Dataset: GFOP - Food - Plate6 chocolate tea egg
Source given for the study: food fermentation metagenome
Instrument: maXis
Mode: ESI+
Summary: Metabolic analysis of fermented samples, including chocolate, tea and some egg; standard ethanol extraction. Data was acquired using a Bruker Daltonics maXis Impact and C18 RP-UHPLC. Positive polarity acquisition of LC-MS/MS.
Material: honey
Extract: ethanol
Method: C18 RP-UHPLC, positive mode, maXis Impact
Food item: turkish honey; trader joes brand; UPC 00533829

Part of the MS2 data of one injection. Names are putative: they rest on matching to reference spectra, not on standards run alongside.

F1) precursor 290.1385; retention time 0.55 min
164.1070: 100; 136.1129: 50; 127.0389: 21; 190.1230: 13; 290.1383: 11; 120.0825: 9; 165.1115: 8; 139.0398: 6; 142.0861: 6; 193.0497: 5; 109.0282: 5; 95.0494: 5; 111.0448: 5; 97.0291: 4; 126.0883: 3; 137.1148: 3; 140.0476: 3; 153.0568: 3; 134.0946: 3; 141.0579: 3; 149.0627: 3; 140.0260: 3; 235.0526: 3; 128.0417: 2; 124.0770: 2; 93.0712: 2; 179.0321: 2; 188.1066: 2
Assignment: Composition C16H20NO4+; not identified further.
Fragment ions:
- 95.0494: C6H7O+
- 109.0282: C6H5O2+
- 111.0448: C6H7O2+
- 127.0389: C6H7O3+
- 136.1129: C9H14N+
- 139.0398: C7H7O3+
- 142.0861: C7H12NO2+
- 164.1070: C10H14NO+
- 190.1230: C12H16NO+
- 193.0497: C10H9O4+ (loss of C6H11N)
- 290.1383: C16H20NO4+ precursor

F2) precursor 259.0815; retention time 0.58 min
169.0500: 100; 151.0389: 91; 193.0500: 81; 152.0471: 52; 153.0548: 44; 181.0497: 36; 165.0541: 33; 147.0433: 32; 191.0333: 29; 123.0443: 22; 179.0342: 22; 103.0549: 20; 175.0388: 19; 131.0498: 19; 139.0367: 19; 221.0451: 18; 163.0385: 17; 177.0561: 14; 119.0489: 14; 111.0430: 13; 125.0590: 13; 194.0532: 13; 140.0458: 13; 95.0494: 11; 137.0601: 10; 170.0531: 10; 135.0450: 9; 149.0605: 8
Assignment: Ion C11H15O7+, likely [M+H]+ of C11H14O7; structure open.
Fragment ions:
- 95.0494: C6H7O+
- 103.0549: C8H7+
- 119.0489: C8H7O+
- 123.0443: C7H7O2+
- 125.0590: C7H9O2+
- 131.0498: C9H7O+
- 135.0450: C8H7O2+
- 137.0601: C8H9O2+
- 147.0433: C9H7O2+
- 149.0605: C9H9O2+
- 151.0389: C8H7O3+
- 152.0471: C8H8O3+•
- 153.0548: C8H9O3+
- 163.0385: C9H7O3+ (loss of C2H8O4)
- 165.0541: C9H9O3+ (loss of C2H6O4)
- 169.0500: C8H9O4+ (loss of C3H6O3)
- 175.0388: C10H7O3+ (loss of CH8O4)
- 179.0342: C9H7O4+ (loss of C2H8O3)
- 181.0497: C9H9O4+ (loss of C2H6O3)
- 191.0333: C10H7O4+ (loss of CH8O3)
- 193.0500: C10H9O4+ (loss of CH6O3)

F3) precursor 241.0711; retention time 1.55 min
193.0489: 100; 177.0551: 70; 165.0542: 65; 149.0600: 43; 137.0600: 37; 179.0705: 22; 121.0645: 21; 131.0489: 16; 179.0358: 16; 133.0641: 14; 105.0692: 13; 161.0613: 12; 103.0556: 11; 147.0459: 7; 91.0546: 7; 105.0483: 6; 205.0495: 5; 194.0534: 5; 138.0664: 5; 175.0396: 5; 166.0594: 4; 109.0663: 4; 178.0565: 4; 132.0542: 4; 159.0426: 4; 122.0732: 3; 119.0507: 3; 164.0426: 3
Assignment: Ion C11H13O6+, likely [M+H]+ of C11H12O6; structure open.
Fragment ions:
- 91.0546: C7H7+
- 105.0692: C8H9+
- 121.0645: C8H9O+
- 131.0489: C9H7O+
- 133.0641: C9H9O+
- 137.0600: C8H9O2+
- 149.0600: C9H9O2+ (loss of C2H4O4)
- 165.0542: C9H9O3+ (loss of C2H4O3)
- 175.0396: C10H7O3+ (loss of CH6O3)
- 177.0551: C10H9O3+ (loss of CH2O2 + H2O)
- 179.0705: C10H11O3+ (loss of CH2O3)
- 193.0489: C10H9O4+ (loss of CH4O2)
- 205.0495: C11H9O4+ (loss of 2 H2O)

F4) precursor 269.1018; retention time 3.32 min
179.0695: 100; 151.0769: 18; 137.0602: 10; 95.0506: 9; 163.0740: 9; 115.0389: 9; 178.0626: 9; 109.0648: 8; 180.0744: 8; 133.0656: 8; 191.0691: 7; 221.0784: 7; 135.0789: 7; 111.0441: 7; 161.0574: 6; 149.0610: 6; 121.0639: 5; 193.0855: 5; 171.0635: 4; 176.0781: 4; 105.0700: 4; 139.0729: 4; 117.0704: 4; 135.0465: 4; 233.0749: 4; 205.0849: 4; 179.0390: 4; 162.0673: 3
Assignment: Composition C13H17O6+; not identified further.
Fragment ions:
- 105.0700: C8H9+
- 109.0648: C7H9O+
- 111.0441: C6H7O2+
- 115.0389: C5H7O3+
- 133.0656: C9H9O+
- 137.0602: C8H9O2+
- 179.0695: C10H11O3+ (loss of C3H6O3)
- 193.0855: C11H13O3+ (loss of C2H4O3)

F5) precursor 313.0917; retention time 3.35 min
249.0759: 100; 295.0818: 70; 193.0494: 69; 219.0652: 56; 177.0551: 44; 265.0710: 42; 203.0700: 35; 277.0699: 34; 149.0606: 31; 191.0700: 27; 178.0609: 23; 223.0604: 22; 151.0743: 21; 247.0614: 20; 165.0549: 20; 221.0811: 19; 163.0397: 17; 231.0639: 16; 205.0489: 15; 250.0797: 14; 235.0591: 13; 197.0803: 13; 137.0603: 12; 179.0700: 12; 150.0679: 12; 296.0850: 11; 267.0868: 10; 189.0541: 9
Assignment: Ion C14H17O8+, likely [M+H]+ of C14H16O8; structure open.
Fragment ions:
- 137.0603: C8H9O2+
- 149.0606: C9H9O2+
- 150.0679: C9H10O2+•
- 163.0397: C9H7O3+
- 165.0549: C9H9O3+
- 177.0551: C10H9O3+
- 179.0700: C10H11O3+
- 189.0541: C11H9O3+
- 191.0700: C11H11O3+
- 193.0494: C10H9O4+
- 197.0803: C10H13O4+
- 203.0700: C12H11O3+
- 205.0489: C11H9O4+
- 219.0652: C12H11O4+ (loss of C2H6O4)
- 221.0811: C12H13O4+ (loss of C2H4O4)
- 223.0604: C11H11O5+ (loss of C3H6O3)
- 249.0759: C13H13O5+ (loss of CH2O2 + H2O)
- 265.0710: C13H13O6+ (loss of CH4O2)
- 267.0868: C13H15O6+ (loss of CH2O2)
- 277.0699: C14H13O6+ (loss of 2 H2O)
- 295.0818: C14H15O7+ (loss of H2O)

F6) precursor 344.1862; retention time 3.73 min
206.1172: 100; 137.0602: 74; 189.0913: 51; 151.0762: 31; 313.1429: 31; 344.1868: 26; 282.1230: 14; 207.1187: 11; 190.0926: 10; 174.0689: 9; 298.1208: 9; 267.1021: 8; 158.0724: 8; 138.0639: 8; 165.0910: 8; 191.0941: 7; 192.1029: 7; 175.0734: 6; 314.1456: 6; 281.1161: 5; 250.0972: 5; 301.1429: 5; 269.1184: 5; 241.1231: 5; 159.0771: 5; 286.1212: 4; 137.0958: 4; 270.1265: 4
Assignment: Composition C20H26NO4+; not identified further. Class: Isoquinolines and derivatives.
Fragment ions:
- 137.0602: C8H9O2+
- 137.0958: C9H13O+
- 151.0762: C9H11O2+
- 165.0910: C10H13O2+
- 189.0913: C12H13O2+
- 192.1029: C11H14NO2+
- 206.1172: C12H16NO2+
- 241.1231: C16H17O2+
- 267.1021: C17H15O3+ (loss of C3H11NO)
- 269.1184: C17H17O3+ (loss of C3H9NO)
- 301.1429: C18H21O4+ (loss of C2H5N)
- 313.1429: C19H21O4+ (loss of CH5N)
- 344.1868: C20H26NO4+ precursor

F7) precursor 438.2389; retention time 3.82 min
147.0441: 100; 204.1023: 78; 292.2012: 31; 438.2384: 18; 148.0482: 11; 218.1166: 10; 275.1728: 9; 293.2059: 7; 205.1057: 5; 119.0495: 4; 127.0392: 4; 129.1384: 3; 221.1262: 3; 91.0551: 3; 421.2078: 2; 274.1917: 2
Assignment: Level 2: Dicoumaroyl Spermidine | C25H31N3O4 | [M+H]+ | O=C(C=Cc1ccc(O)cc1)NCCCCNCCCNC(=O)C=Cc1ccc(O)cc1 Regioisomers cannot be ruled out by MS2. Class: Benzenoids > Benzene and substituted derivatives.
Fragment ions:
- 119.0495: C8H7O+
- 129.1384: C7H17N2+
- 147.0441: C9H7O2+ coumaroyl acylium
- 204.1023: C12H14NO2+
- 274.1917: C16H24N3O+
- 292.2012: C16H26N3O2+
- 438.2384: C25H32N3O4+ precursor

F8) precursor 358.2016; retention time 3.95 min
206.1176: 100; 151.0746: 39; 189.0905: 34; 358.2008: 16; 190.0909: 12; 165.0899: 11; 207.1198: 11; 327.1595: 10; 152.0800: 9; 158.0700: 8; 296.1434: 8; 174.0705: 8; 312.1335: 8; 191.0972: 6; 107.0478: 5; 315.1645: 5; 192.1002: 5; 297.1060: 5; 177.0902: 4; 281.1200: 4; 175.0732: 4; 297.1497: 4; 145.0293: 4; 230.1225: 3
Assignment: Putatively Laudanosine (C21H27NO4, [M+H]+): COc1ccc(CC2c3cc(OC)c(OC)cc3CCN2C)cc1OC. Class: Isoquinolines and derivatives.
Fragment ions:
- 151.0746: C9H11O2+
- 177.0902: C11H13O2+
- 189.0905: C12H13O2+
- 206.1176: C12H16NO2+
- 327.1595: C20H23O4+ (loss of CH5N)
- 358.2008: C21H28NO4+ precursor

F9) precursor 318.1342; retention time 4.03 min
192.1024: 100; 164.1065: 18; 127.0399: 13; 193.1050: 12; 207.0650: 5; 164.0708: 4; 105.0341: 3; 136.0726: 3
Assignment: Ion C17H20NO5+, likely [M+H]+ of C17H19NO5; structure open.
Fragment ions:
- 127.0399: C6H7O3+
- 164.1065: C10H14NO+
- 192.1024: C11H14NO2+
- 207.0650: C11H11O4+

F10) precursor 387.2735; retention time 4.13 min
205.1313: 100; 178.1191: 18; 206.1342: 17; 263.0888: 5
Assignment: Composition C20H36N4NaO2+; not identified further.
Fragment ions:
- 205.1313: C10H18N2NaO+

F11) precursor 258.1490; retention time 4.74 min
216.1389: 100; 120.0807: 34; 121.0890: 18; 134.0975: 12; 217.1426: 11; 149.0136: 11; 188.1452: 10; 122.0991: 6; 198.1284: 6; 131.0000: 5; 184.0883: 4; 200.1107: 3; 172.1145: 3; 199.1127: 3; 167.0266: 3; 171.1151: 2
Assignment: Composition C16H20NO2+; not identified further.
Fragment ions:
- 120.0807: C8H10N+
- 121.0890: C8H11N+•
- 198.1284: C14H16N+ (loss of C2H4O2)
- 216.1389: C14H18NO+ (loss of C2H2O)

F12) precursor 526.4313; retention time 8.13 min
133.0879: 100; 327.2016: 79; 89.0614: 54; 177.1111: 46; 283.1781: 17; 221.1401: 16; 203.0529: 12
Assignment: Composition C27H60NO8+; not identified further. Class: Organooxygen compounds.
Fragment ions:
- 327.2016: C14H31O8+

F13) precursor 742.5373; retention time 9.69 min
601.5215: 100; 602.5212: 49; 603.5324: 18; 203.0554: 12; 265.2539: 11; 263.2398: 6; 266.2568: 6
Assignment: [M+H]+ of PE 36:3, C41H76NO8P (rule-based lipid annotation).
Fragment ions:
- 601.5215: C39H69O4+

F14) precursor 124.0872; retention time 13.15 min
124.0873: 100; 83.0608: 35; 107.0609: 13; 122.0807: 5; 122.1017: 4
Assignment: Composition C6H10N3+; not identified further.
Fragment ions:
- 83.0608: C4H7N2+ (loss of C2H3N)
- 107.0609: C6H7N2+ (loss of NH3)
